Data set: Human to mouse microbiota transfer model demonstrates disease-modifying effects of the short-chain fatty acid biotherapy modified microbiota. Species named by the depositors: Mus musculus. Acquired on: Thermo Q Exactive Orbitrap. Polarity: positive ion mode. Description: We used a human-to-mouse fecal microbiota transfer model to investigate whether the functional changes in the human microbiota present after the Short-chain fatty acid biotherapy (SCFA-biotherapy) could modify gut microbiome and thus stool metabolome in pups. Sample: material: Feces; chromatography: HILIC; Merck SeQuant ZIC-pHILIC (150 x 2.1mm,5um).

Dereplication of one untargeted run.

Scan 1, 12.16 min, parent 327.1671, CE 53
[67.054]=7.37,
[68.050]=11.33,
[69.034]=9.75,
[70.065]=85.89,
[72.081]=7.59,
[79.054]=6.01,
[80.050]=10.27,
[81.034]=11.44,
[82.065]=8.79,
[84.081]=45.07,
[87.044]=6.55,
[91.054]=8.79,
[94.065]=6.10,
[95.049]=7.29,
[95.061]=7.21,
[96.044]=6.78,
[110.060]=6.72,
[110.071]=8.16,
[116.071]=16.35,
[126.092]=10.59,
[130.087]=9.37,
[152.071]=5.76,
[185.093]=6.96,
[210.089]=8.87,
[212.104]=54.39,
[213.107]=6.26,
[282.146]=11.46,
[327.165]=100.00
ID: Ion C14H23N4O5+, likely [M+H]+ of C14H22N4O5; structure open.
Peaks: m/z 327.165 C14H23N4O5+ (precursor) | m/z 282.146 C13H20N3O4+ loss of CH3NO | m/z 212.104 C9H14N3O3+ | m/z 210.089 C11H14O4+• | m/z 185.093 C8H13N2O3+ | m/z 152.071 C8H10NO2+ | m/z 130.087 C6H12NO2+ | m/z 126.092 C7H12NO+ | m/z 116.071 C5H10NO2+ | m/z 110.071 C5H8N3+ | m/z 110.060 C6H8NO+ | m/z 96.044 C5H6NO+ | m/z 95.061 C5H7N2+ | m/z 95.049 C6H7O+ | m/z 94.065 C6H8N+ | m/z 91.054 C7H7+ | m/z 87.044 C4H7O2+ | m/z 84.081 C5H10N+ | m/z 82.065 C5H8N+ | m/z 81.034 C5H5O+ | m/z 80.050 C5H6N+ | m/z 79.054 C6H7+ | m/z 72.081 C4H10N+ | m/z 70.065 C4H8N+ | m/z 69.034 C4H5O+ | m/z 68.050 C4H6N+ | m/z 67.054 C5H7+

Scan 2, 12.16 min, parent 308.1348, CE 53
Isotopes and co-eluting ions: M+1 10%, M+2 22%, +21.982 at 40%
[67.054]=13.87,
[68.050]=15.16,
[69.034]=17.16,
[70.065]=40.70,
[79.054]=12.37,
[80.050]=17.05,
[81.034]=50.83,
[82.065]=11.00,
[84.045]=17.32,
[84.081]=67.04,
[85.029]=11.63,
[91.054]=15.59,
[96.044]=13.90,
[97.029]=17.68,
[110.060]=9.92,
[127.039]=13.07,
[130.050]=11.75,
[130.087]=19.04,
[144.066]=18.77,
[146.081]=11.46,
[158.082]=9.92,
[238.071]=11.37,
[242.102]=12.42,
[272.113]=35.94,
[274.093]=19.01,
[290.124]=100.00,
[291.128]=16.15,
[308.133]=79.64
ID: Ion C12H22NO8+, likely [M+H]+ of C12H21NO8; structure open.
Peaks: m/z 308.133 C12H22NO8+ (precursor) | m/z 290.124 C12H20NO7+ loss of H2O | m/z 274.093 C11H16NO7+ loss of CH6O | m/z 272.113 C12H18NO6+ loss of 2 H2O | m/z 242.102 C11H16NO5+ loss of CH6O3 | m/z 238.071 C11H12NO5+ loss of CH10O3 | m/z 158.082 C7H12NO3+ | m/z 146.081 C6H12NO3+ | m/z 144.066 C6H10NO3+ | m/z 130.087 C6H12NO2+ | m/z 130.050 C5H8NO3+ | m/z 127.039 C6H7O3+ | m/z 110.060 C6H8NO+ | m/z 97.029 C5H5O2+ | m/z 96.044 C5H6NO+ | m/z 91.054 C7H7+ | m/z 85.029 C4H5O2+ | m/z 84.081 C5H10N+ | m/z 84.045 C4H6NO+ | m/z 82.065 C5H8N+ | m/z 81.034 C5H5O+ | m/z 80.050 C5H6N+ | m/z 79.054 C6H7+ | m/z 70.065 C4H8N+ | m/z 69.034 C4H5O+ | m/z 68.050 C4H6N+ | m/z 67.054 C5H7+

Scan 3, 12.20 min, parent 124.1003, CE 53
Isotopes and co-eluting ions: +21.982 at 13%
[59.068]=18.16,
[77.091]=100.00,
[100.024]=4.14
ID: Not annotated.

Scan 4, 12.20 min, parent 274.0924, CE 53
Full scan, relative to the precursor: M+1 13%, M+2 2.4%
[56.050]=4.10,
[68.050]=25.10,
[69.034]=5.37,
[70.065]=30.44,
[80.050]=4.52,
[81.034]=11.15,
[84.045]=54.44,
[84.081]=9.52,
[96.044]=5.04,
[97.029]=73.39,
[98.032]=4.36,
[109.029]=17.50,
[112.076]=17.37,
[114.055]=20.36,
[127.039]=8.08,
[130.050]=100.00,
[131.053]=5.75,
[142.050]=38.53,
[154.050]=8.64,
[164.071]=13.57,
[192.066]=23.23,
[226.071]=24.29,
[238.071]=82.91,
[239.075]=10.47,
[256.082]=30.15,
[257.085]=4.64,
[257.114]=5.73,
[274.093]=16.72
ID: Composition C11H16NO7+; not identified further. Likely class: Carboxylic acids and derivatives.
Peaks: m/z 274.093 C11H16NO7+ (precursor) | m/z 256.082 C11H14NO6+ loss of H2O | m/z 238.071 C11H12NO5+ loss of 2 H2O | m/z 226.071 C10H12NO5+ loss of CH4O2 | m/z 192.066 C10H10NO3+ loss of CH6O4 | m/z 164.071 C9H10NO2+ | m/z 154.050 C7H8NO3+ | m/z 142.050 C6H8NO3+ | m/z 130.050 C5H8NO3+ | m/z 127.039 C6H7O3+ | m/z 114.055 C5H8NO2+ | m/z 112.076 C6H10NO+ | m/z 109.029 C6H5O2+ | m/z 97.029 C5H5O2+ | m/z 96.044 C5H6NO+ | m/z 84.081 C5H10N+ | m/z 84.045 C4H6NO+ | m/z 81.034 C5H5O+ | m/z 80.050 C5H6N+ | m/z 70.065 C4H8N+ | m/z 69.034 C4H5O+ | m/z 68.050 C4H6N+ | m/z 56.050 C3H6N+

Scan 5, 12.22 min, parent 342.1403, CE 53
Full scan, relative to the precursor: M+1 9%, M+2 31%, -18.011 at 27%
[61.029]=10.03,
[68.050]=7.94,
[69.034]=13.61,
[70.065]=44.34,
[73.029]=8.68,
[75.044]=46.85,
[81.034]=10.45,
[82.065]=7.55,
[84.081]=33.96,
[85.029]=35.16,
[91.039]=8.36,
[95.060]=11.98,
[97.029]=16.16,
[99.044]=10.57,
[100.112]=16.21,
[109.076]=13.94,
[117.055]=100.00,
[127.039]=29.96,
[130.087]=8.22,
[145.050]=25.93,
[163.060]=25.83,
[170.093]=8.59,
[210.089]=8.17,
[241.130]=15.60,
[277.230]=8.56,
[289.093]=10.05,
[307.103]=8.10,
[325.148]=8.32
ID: Composition C12H24NO10+; not identified further.
Peaks: m/z 307.103 C12H19O9+ loss of H2O + NH3 | m/z 289.093 C12H17O8+ loss of 2 H2O + NH3 | m/z 163.060 C6H11O5+ | m/z 145.050 C6H9O4+ | m/z 127.039 C6H7O3+ | m/z 117.055 C5H9O3+ | m/z 99.044 C5H7O2+ | m/z 97.029 C5H5O2+ | m/z 91.039 C3H7O3+ | m/z 85.029 C4H5O2+ | m/z 81.034 C5H5O+ | m/z 75.044 C3H7O2+ | m/z 73.029 C3H5O2+ | m/z 69.034 C4H5O+ | m/z 61.029 C2H5O2+

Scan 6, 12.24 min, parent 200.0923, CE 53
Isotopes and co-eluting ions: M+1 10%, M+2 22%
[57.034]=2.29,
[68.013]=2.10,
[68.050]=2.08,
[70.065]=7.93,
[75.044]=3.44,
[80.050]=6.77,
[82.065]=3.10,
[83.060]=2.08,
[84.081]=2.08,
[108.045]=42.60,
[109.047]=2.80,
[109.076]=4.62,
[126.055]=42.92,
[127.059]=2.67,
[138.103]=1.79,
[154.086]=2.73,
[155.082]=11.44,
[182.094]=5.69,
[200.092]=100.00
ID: Composition C9H14NO4+; not identified further.
Peaks: m/z 200.092 C9H14NO4+ (precursor) | m/z 154.086 C8H12NO2+ loss of CH2O2 | m/z 126.055 C6H8NO2+ loss of C3H6O2 | m/z 108.045 C6H6NO+ loss of C3H8O3 | m/z 84.081 C5H10N+ | m/z 82.065 C5H8N+ | m/z 80.050 C5H6N+ | m/z 75.044 C3H7O2+ | m/z 70.065 C4H8N+ | m/z 68.050 C4H6N+ | m/z 68.013 C3H2NO+ | m/z 57.034 C3H5O+

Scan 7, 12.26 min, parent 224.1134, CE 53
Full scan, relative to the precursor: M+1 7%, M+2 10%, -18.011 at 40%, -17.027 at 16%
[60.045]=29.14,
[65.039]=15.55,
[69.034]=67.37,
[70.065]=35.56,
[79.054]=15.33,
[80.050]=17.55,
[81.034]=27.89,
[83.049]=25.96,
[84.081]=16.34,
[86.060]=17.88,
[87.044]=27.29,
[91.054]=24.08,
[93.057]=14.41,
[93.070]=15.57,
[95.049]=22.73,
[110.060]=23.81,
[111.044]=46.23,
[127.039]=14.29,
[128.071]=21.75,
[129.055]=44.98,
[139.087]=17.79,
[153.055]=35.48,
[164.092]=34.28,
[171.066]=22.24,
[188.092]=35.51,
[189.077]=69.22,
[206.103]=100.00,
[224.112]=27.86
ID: Ion C8H18NO6+, likely [M+H]+ of C8H17NO6; structure open.
Peaks: m/z 224.112 C8H18NO6+ (precursor) | m/z 206.103 C8H16NO5+ loss of H2O | m/z 189.077 C8H13O5+ loss of H2O + NH3 | m/z 188.092 C8H14NO4+ loss of 2 H2O | m/z 171.066 C8H11O4+ loss of 2 H2O + NH3 | m/z 164.092 C6H14NO4+ loss of C2H4O2 | m/z 153.055 C8H9O3+ loss of H9NO3 | m/z 129.055 C6H9O3+ loss of C2H9NO3 | m/z 128.071 C6H10NO2+ loss of C2H8O4 | m/z 127.039 C6H7O3+ loss of C2H11NO3 | m/z 111.044 C6H7O2+ | m/z 110.060 C6H8NO+ | m/z 95.049 C6H7O+ | m/z 93.070 C7H9+ | m/z 93.057 C6H7N+• | m/z 91.054 C7H7+ | m/z 87.044 C4H7O2+ | m/z 86.060 C4H8NO+ | m/z 84.081 C5H10N+ | m/z 83.049 C5H7O+ | m/z 81.034 C5H5O+ | m/z 80.050 C5H6N+ | m/z 79.054 C6H7+ | m/z 70.065 C4H8N+ | m/z 69.034 C4H5O+ | m/z 65.039 C5H5+ | m/z 60.045 C2H6NO+

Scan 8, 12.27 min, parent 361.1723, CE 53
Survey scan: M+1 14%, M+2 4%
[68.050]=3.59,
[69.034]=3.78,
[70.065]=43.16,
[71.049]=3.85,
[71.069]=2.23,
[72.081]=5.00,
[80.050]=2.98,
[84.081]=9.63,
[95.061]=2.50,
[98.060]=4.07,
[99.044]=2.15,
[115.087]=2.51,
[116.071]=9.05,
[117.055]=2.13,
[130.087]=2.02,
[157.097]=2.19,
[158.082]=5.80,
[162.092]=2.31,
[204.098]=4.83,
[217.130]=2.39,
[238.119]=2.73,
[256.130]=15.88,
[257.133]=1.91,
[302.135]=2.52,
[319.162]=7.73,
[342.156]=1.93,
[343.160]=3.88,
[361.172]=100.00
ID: Ion C14H25N4O7+, likely [M+H]+ of C14H24N4O7; structure open.
Peaks: m/z 361.172 C14H25N4O7+ (precursor) | m/z 319.162 C12H23N4O6+ loss of C2H2O | m/z 302.135 C12H20N3O6+ loss of C2H5NO | m/z 256.130 C11H18N3O4+ | m/z 238.119 C11H16N3O3+ | m/z 217.130 C8H17N4O3+ | m/z 204.098 C7H14N3O4+ | m/z 162.092 C10H12NO+ | m/z 158.082 C7H12NO3+ | m/z 157.097 C7H13N2O2+ | m/z 130.087 C6H12NO2+ | m/z 117.055 C5H9O3+ | m/z 116.071 C5H10NO2+ | m/z 115.087 C5H11N2O+ | m/z 99.044 C5H7O2+ | m/z 98.060 C5H8NO+ | m/z 95.061 C5H7N2+ | m/z 84.081 C5H10N+ | m/z 80.050 C5H6N+ | m/z 72.081 C4H10N+ | m/z 71.049 C4H7O+ | m/z 70.065 C4H8N+ | m/z 69.034 C4H5O+ | m/z 68.050 C4H6N+
Ranked candidates for C14H24N4O7 [M+H]+: CC(=O)NC(CCCN=C1NC(=O)C(CC(O)C(O)CO)N1)C(=O)O (in silico): 0.20 | something else: 0.80

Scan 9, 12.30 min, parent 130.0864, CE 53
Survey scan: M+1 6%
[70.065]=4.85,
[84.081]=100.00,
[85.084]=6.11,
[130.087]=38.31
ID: Composition C6H12NO2+; not identified further. Likely class: Carboxylic acids and derivatives.
Peaks: m/z 130.087 C6H12NO2+ (precursor) | m/z 84.081 C5H10N+ loss of CH2O2 | m/z 70.065 C4H8N+ loss of C2H4O2

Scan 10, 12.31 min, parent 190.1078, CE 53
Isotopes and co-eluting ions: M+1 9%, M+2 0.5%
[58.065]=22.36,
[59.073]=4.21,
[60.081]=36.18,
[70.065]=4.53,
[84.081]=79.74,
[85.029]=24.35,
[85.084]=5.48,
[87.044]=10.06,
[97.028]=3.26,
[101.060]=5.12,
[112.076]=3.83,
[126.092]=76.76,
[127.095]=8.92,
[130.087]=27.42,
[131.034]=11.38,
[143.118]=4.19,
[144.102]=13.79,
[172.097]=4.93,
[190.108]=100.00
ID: Composition C8H16NO4+; not identified further.
Peaks: m/z 190.108 C8H16NO4+ (precursor) | m/z 172.097 C8H14NO3+ loss of H2O | m/z 144.102 C7H14NO2+ loss of CH2O2 | m/z 131.034 C5H7O4+ loss of C3H9N | m/z 130.087 C6H12NO2+ loss of C2H4O2 | m/z 126.092 C7H12NO+ loss of CH2O2 + H2O | m/z 112.076 C6H10NO+ loss of C2H6O3 | m/z 101.060 C5H9O2+ loss of C3H7NO2 | m/z 97.028 C5H5O2+ loss of C3H11NO2 | m/z 87.044 C4H7O2+ | m/z 85.029 C4H5O2+ | m/z 84.081 C5H10N+ | m/z 70.065 C4H8N+ | m/z 60.081 C3H10N+ | m/z 58.065 C3H8N+

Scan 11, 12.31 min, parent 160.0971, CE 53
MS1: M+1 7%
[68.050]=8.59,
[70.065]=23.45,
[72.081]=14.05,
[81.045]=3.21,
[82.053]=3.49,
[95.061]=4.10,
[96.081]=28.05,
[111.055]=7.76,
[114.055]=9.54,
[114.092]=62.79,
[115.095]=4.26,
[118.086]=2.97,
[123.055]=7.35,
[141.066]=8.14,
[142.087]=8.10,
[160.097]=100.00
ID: Ion C7H14NO3+, likely [M+H]+ of C7H13NO3; structure open.
Peaks: m/z 160.097 C7H14NO3+ (precursor) | m/z 142.087 C7H12NO2+ loss of H2O | m/z 118.086 C5H12NO2+ loss of C2H2O | m/z 114.092 C6H12NO+ loss of CH2O2 | m/z 114.055 C5H8NO2+ loss of C2H6O | m/z 96.081 C6H10N+ loss of CH2O2 + H2O | m/z 72.081 C4H10N+ loss of C3H4O3 | m/z 70.065 C4H8N+ loss of C3H6O3 | m/z 68.050 C4H6N+ loss of C3H8O3

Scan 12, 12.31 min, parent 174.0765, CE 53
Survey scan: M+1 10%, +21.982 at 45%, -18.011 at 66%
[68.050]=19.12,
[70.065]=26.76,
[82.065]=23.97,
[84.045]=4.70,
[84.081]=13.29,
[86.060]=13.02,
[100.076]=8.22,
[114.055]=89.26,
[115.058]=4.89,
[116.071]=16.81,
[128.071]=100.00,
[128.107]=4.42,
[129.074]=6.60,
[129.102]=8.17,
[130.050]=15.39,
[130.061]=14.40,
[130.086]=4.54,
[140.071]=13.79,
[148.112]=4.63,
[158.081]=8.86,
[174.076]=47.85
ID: Best ion formula, uncertain: C7H12NO4+. May be an in-source fragment.
Peaks: m/z 174.076 C7H12NO4+ (precursor) | m/z 130.086 C6H12NO2+ loss of CO2 | m/z 130.050 C5H8NO3+ loss of C2H4O | m/z 128.071 C6H10NO2+ loss of CH2O2 | m/z 116.071 C5H10NO2+ loss of C2H2O2 | m/z 114.055 C5H8NO2+ loss of C2H4O2 | m/z 100.076 C5H10NO+ loss of C2H2O3 | m/z 86.060 C4H8NO+ loss of C3H4O3 | m/z 84.081 C5H10N+ loss of C2H2O4 | m/z 84.045 C4H6NO+ loss of C3H6O3 | m/z 82.065 C5H8N+ loss of C2H4O4 | m/z 70.065 C4H8N+ | m/z 68.050 C4H6N+

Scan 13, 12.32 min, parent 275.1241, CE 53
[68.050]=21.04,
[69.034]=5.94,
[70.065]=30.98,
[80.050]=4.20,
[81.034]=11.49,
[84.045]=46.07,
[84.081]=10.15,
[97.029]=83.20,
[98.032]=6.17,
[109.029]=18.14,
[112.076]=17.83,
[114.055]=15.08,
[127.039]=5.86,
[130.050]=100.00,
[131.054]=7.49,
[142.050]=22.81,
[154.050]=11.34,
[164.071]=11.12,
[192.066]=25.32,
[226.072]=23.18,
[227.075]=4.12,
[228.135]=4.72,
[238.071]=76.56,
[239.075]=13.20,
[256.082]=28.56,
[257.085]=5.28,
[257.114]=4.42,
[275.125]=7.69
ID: Composition C11H19N2O6+; not identified further.
Peaks: m/z 275.125 C11H19N2O6+ (precursor) | m/z 257.114 C11H17N2O5+ loss of H2O | m/z 226.072 C10H12NO5+ loss of CH7NO | m/z 192.066 C10H10NO3+ loss of CH9NO3 | m/z 164.071 C9H10NO2+ | m/z 154.050 C7H8NO3+ | m/z 142.050 C6H8NO3+ | m/z 130.050 C5H8NO3+ | m/z 127.039 C6H7O3+ | m/z 114.055 C5H8NO2+ | m/z 112.076 C6H10NO+ | m/z 109.029 C6H5O2+ | m/z 97.029 C5H5O2+ | m/z 84.081 C5H10N+ | m/z 84.045 C4H6NO+ | m/z 81.034 C5H5O+ | m/z 80.050 C5H6N+ | m/z 70.065 C4H8N+ | m/z 69.034 C4H5O+ | m/z 68.050 C4H6N+

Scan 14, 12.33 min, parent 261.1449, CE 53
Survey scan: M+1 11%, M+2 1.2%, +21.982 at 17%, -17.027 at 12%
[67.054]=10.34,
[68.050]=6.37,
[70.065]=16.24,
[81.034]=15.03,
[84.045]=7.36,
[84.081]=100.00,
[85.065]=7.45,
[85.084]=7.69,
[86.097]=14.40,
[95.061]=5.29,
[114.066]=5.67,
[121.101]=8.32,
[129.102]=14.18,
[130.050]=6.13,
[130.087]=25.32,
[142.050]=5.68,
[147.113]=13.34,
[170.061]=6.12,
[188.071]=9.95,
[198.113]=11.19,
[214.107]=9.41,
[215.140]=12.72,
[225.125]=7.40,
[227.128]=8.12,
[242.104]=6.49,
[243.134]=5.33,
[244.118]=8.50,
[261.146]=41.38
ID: Ion C11H21N2O5+, likely [M+H]+ of C11H20N2O5; structure open. Likely class: Carboxylic acids and derivatives.
Peaks: m/z 261.146 C11H21N2O5+ (precursor) | m/z 244.118 C11H18NO5+ loss of NH3 | m/z 243.134 C11H19N2O4+ loss of H2O | m/z 215.140 C10H19N2O3+ loss of CH2O2 | m/z 214.107 C10H16NO4+ loss of CH5NO | m/z 198.113 C10H16NO3+ loss of CH5NO2 | m/z 147.113 C6H15N2O2+ | m/z 142.050 C6H8NO3+ | m/z 130.087 C6H12NO2+ | m/z 130.050 C5H8NO3+ | m/z 129.102 C6H13N2O+ | m/z 121.101 C9H13+ | m/z 95.061 C5H7N2+ | m/z 86.097 C5H12N+ | m/z 85.065 C5H9O+ | m/z 84.081 C5H10N+ | m/z 84.045 C4H6NO+ | m/z 81.034 C5H5O+ | m/z 70.065 C4H8N+ | m/z 68.050 C4H6N+ | m/z 67.054 C5H7+
Ranked candidates for C11H20N2O5 [M+H]+: 6-amino-2-(4-carboxybutanoylamino)hexanoic acid, NCCCCC(NC(=O)CCCC(=O)O)C(=O)O: 0.28 | 2-amino-6-(4-carboxybutanoylamino)hexanoic acid, NC(CCCCNC(=O)CCCC(=O)O)C(=O)O: 0.03 | something else: 0.69

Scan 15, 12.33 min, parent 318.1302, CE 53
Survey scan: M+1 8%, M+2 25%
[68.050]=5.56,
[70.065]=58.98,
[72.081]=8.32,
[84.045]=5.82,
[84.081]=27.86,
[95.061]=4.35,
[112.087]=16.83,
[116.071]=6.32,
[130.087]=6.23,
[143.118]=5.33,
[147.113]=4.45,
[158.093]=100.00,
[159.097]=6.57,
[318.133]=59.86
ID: No confident match or formula.

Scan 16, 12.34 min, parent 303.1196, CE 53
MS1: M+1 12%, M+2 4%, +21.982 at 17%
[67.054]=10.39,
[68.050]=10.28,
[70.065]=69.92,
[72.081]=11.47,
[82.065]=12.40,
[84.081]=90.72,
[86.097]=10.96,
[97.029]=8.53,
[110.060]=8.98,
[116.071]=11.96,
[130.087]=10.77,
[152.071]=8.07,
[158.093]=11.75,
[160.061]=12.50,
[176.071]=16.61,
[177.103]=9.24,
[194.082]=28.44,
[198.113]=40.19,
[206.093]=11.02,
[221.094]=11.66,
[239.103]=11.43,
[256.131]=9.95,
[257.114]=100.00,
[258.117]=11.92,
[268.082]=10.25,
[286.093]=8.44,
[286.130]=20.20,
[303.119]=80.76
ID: Ion C12H19N2O7+, likely [M+H]+ of C12H18N2O7; structure open. Likely class: Carboxylic acids and derivatives.
Peaks: m/z 303.119 C12H19N2O7+ (precursor) | m/z 286.093 C12H16NO7+ loss of NH3 | m/z 268.082 C12H14NO6+ loss of H2O + NH3 | m/z 257.114 C11H17N2O5+ loss of CH2O2 | m/z 239.103 C11H15N2O4+ loss of CH2O2 + H2O | m/z 198.113 C10H16NO3+ | m/z 194.082 C10H12NO3+ | m/z 177.103 C10H13N2O+ | m/z 176.071 C10H10NO2+ | m/z 160.061 C6H10NO4+ | m/z 152.071 C8H10NO2+ | m/z 130.087 C6H12NO2+ | m/z 116.071 C5H10NO2+ | m/z 110.060 C6H8NO+ | m/z 97.029 C5H5O2+ | m/z 86.097 C5H12N+ | m/z 84.081 C5H10N+ | m/z 82.065 C5H8N+ | m/z 72.081 C4H10N+ | m/z 70.065 C4H8N+ | m/z 68.050 C4H6N+ | m/z 67.054 C5H7+

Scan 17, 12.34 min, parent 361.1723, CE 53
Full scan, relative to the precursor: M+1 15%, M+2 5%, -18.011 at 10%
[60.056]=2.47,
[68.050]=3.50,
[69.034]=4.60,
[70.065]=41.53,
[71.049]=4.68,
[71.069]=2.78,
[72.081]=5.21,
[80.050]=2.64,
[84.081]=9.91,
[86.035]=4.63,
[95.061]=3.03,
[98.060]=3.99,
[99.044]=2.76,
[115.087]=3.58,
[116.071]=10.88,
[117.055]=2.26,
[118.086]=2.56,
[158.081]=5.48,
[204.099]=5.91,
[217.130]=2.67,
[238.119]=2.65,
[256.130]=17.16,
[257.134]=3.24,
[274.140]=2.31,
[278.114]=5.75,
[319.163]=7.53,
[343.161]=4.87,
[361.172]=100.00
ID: Ion C14H25N4O7+, likely [M+H]+ of C14H24N4O7; structure open.
Peaks: m/z 361.172 C14H25N4O7+ (precursor) | m/z 343.161 C14H23N4O6+ loss of H2O | m/z 278.114 C13H16N3O4+ loss of CH9NO3 | m/z 274.140 C11H20N3O5+ loss of C3H5NO2 | m/z 256.130 C11H18N3O4+ | m/z 238.119 C11H16N3O3+ | m/z 217.130 C8H17N4O3+ | m/z 204.099 C7H14N3O4+ | m/z 158.081 C7H12NO3+ | m/z 118.086 C5H12NO2+ | m/z 117.055 C5H9O3+ | m/z 116.071 C5H10NO2+ | m/z 115.087 C5H11N2O+ | m/z 99.044 C5H7O2+ | m/z 98.060 C5H8NO+ | m/z 95.061 C5H7N2+ | m/z 84.081 C5H10N+ | m/z 80.050 C5H6N+ | m/z 72.081 C4H10N+ | m/z 71.049 C4H7O+ | m/z 70.065 C4H8N+ | m/z 69.034 C4H5O+ | m/z 68.050 C4H6N+
Ranked candidates for C14H24N4O7 [M+H]+: CC(=O)NC(CCCN=C1NC(=O)C(CC(O)C(O)CO)N1)C(=O)O (in silico): 0.20 | something else: 0.80

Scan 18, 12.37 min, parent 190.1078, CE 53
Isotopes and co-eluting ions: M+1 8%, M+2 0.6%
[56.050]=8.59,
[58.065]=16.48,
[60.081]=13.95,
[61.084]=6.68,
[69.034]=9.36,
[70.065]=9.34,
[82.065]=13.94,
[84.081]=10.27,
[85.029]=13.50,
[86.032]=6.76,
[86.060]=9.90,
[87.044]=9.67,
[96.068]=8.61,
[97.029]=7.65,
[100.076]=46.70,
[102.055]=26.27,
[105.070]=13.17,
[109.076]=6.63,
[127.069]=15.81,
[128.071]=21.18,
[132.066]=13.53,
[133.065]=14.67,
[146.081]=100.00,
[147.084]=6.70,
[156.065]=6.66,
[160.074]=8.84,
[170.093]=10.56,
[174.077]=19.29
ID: Composition C8H16NO4+; not identified further.
Peaks: m/z 174.077 C7H12NO4+ loss of CH4 | m/z 156.065 C7H10NO3+ loss of CH6O | m/z 146.081 C6H12NO3+ loss of C2H4O | m/z 132.066 C5H10NO3+ loss of C3H6O | m/z 128.071 C6H10NO2+ loss of C2H6O2 | m/z 102.055 C4H8NO2+ loss of C4H8O2 | m/z 100.076 C5H10NO+ loss of C3H6O3 | m/z 97.029 C5H5O2+ loss of C3H11NO2 | m/z 87.044 C4H7O2+ | m/z 86.060 C4H8NO+ | m/z 85.029 C4H5O2+ | m/z 84.081 C5H10N+ | m/z 82.065 C5H8N+ | m/z 70.065 C4H8N+ | m/z 69.034 C4H5O+ | m/z 60.081 C3H10N+ | m/z 58.065 C3H8N+ | m/z 56.050 C3H6N+

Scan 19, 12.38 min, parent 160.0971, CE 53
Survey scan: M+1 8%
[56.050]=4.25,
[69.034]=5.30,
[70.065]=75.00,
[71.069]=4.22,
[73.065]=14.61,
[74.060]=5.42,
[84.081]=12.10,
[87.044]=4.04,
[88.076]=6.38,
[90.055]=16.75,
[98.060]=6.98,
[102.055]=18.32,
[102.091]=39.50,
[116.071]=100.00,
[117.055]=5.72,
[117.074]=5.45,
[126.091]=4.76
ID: Ion C7H14NO3+, likely [M+H]+ of C7H13NO3; structure open.
Peaks: m/z 117.055 C5H9O3+ loss of C2H5N | m/z 116.071 C5H10NO2+ loss of C2H4O | m/z 102.091 C5H12NO+ loss of C2H2O2 | m/z 102.055 C4H8NO2+ loss of C3H6O | m/z 98.060 C5H8NO+ loss of C2H6O2 | m/z 90.055 C3H8NO2+ loss of C4H6O | m/z 88.076 C4H10NO+ loss of C3H4O2 | m/z 87.044 C4H7O2+ loss of C3H7NO | m/z 84.081 C5H10N+ loss of C2H4O3 | m/z 74.060 C3H8NO+ loss of C4H6O2 | m/z 73.065 C4H9O+ loss of C3H5NO2 | m/z 70.065 C4H8N+ loss of C3H6O3 | m/z 69.034 C4H5O+ loss of C3H9NO2 | m/z 56.050 C3H6N+

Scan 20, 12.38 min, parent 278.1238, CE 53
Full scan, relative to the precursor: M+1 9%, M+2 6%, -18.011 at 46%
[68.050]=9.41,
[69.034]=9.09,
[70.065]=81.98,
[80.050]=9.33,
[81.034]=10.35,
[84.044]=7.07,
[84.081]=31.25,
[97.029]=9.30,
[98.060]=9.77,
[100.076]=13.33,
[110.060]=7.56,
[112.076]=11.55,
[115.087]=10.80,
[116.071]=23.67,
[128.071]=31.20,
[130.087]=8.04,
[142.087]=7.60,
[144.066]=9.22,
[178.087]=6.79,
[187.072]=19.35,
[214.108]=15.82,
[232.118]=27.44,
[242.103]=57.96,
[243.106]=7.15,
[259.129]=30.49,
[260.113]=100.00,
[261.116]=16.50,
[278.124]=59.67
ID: Ion C11H20NO7+, likely [M+H]+ of C11H19NO7; structure open. Likely class: Carboxylic acids and derivatives.
Peaks: m/z 278.124 C11H20NO7+ (precursor) | m/z 260.113 C11H18NO6+ loss of H2O | m/z 242.103 C11H16NO5+ loss of 2 H2O | m/z 232.118 C10H18NO5+ loss of CH2O2 | m/z 214.108 C10H16NO4+ loss of CH2O2 + H2O | m/z 178.087 C10H12NO2+ | m/z 144.066 C6H10NO3+ | m/z 142.087 C7H12NO2+ | m/z 130.087 C6H12NO2+ | m/z 128.071 C6H10NO2+ | m/z 116.071 C5H10NO2+ | m/z 112.076 C6H10NO+ | m/z 110.060 C6H8NO+ | m/z 100.076 C5H10NO+ | m/z 98.060 C5H8NO+ | m/z 97.029 C5H5O2+ | m/z 84.081 C5H10N+ | m/z 84.044 C4H6NO+ | m/z 81.034 C5H5O+ | m/z 80.050 C5H6N+ | m/z 70.065 C4H8N+ | m/z 69.034 C4H5O+ | m/z 68.050 C4H6N+
Ranked candidates for C11H19NO7 [M+H]+: O=C(CN1CCCC1C(=O)O)C(O)C(O)C(O)CO: 0.16 | N-(1-Deoxy-1-fructosyl)proline, O=C(O)C1CCCN1CC1(O)OC(CO)C(O)C1O: 0.15 | O=C(O)C1CCCN1CC1(O)OCC(O)C(O)C1O: 0.09 | something else: 0.60

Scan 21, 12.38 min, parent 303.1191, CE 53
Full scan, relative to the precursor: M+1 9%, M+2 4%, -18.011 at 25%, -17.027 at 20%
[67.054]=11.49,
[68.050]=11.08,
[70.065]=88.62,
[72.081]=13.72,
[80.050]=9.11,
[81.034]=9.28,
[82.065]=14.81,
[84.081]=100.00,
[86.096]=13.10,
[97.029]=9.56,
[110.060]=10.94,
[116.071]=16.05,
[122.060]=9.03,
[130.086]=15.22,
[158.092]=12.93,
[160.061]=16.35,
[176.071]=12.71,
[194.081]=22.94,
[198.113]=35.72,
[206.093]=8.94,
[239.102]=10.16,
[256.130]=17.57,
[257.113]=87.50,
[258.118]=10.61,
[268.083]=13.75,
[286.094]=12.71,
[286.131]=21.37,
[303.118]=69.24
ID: Ion C12H19N2O7+, likely [M+H]+ of C12H18N2O7; structure open. Likely class: Carboxylic acids and derivatives.
Peaks: m/z 303.118 C12H19N2O7+ (precursor) | m/z 268.083 C12H14NO6+ loss of H2O + NH3 | m/z 257.113 C11H17N2O5+ loss of CH2O2 | m/z 239.102 C11H15N2O4+ loss of CH2O2 + H2O | m/z 198.113 C10H16NO3+ | m/z 194.081 C10H12NO3+ | m/z 176.071 C10H10NO2+ | m/z 160.061 C6H10NO4+ | m/z 130.086 C6H12NO2+ | m/z 122.060 C7H8NO+ | m/z 116.071 C5H10NO2+ | m/z 110.060 C6H8NO+ | m/z 97.029 C5H5O2+ | m/z 86.096 C5H12N+ | m/z 84.081 C5H10N+ | m/z 82.065 C5H8N+ | m/z 81.034 C5H5O+ | m/z 80.050 C5H6N+ | m/z 72.081 C4H10N+ | m/z 70.065 C4H8N+ | m/z 68.050 C4H6N+ | m/z 67.054 C5H7+

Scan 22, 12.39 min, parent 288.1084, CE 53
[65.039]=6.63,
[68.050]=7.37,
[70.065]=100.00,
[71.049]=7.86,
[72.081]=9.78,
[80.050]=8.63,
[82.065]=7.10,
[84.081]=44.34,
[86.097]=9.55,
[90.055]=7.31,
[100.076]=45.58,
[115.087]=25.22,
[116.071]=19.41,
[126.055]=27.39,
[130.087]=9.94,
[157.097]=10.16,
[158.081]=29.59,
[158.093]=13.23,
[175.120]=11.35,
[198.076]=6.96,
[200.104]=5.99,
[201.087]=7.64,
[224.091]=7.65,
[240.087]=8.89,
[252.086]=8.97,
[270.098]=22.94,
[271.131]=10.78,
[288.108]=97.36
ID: Composition C12H18NO7+; not identified further.
Peaks: m/z 288.108 C12H18NO7+ (precursor) | m/z 270.098 C12H16NO6+ loss of H2O | m/z 240.087 C11H14NO5+ loss of CH4O2 | m/z 198.076 C9H12NO4+ loss of C3H6O3 | m/z 158.081 C7H12NO3+ | m/z 130.087 C6H12NO2+ | m/z 126.055 C6H8NO2+ | m/z 116.071 C5H10NO2+ | m/z 100.076 C5H10NO+ | m/z 90.055 C3H8NO2+ | m/z 86.097 C5H12N+ | m/z 84.081 C5H10N+ | m/z 82.065 C5H8N+ | m/z 80.050 C5H6N+ | m/z 72.081 C4H10N+ | m/z 71.049 C4H7O+ | m/z 70.065 C4H8N+ | m/z 68.050 C4H6N+ | m/z 65.039 C5H5+
